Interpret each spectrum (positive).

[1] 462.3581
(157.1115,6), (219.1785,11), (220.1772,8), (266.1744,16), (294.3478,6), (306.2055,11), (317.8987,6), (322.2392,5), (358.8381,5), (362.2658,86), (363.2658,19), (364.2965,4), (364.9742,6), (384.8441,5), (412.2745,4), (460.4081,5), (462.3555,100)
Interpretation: Likely formula C28H47NO4 ([M+H]+, ion C28H48NO4+). Confidence 0.90. RT = 2.8 min.
Chance of each structure for C28H47NO4 [M+H]+: CC(C)(C)c1cc(CCC(=O)OCCN2C(C)(C)CC(O)CC2(C)C)cc(C(C)(C)C)c1O (in silico) (21%); CC(C)(C)c1cc(CCC(=O)OC2CC(C)(C)N(CCO)C(C)(C)C2)cc(C(C)(C)C)c1O (4%); CCCCc1cc(CCC(=O)OCCN2C(C)(C)CC(O)CC2(C)C)cc(CCCC)c1O (4%); not listed (71%)
Peak formulas, by exact mass: 266.1744 C15H24NO3+; 306.2055 C18H28NO3+; 322.2392 C19H32NO3+; 363.2658 C26H35O+ (C2H13NO3 lost); 462.3555 C28H48NO4+ (precursor)

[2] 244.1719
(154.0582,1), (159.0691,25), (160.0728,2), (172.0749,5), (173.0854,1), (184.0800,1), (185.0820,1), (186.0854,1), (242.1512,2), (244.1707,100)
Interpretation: HHQ, CCCCCCCc1cc(=O)c2ccccc2[nH]1; C16H21NO, [M+H]+. No standard was run. Class: Quinolines and derivatives. Confidence 0.99. RT = 2.8 min.
Chance of each structure for C16H21NO [M+H]+: HHQ, CCCCCCCc1cc(=O)c2ccccc2[nH]1 (99%); not listed (1%)
Peak formulas, by exact mass: 172.0749 C11H10NO+ from *CCc1cc(=O)c2ccccc2[nH]1; 244.1707 C16H22NO+ (precursor)

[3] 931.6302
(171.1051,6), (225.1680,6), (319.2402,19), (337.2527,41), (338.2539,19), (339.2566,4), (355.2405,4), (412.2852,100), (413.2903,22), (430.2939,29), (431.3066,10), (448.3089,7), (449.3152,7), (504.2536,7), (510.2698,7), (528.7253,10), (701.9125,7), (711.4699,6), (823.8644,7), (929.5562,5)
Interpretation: Ion formula C52H87N2O12+; adduct and structure open. Class: Steroids and steroid derivatives. Confidence 1.00. RT = 2.6 min.
Chance of each structure for C26H43NO6 [2M+H]+: glycocholic acid, CC(CCC(=O)NCC(=O)O)C1CCC2C3C(O)CC4CC(O)CCC4(C)C3CC(O)C12C (30%); not listed (70%)
Peak formulas, by exact mass: 412.2852 C26H38NO3+; 448.3089 C26H42NO5+; 504.2536 C34H34NO3+; 711.4699 C39H67O11+

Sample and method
Listed for the study as a whole: unidentified soil organisms, unidentified plant colonizing microorganisms
Instrument: micrOTOF-Q II
Preparation in this study: Swabs soaked in ethyl acetate used to sample plant surfaces and soil; extracts analysed by LC-MS on a micrOTOF-Q II.
Run details: extract: ethyl acetate; material: soil swab
Project: Tomato Plant 3D Swabs with controls
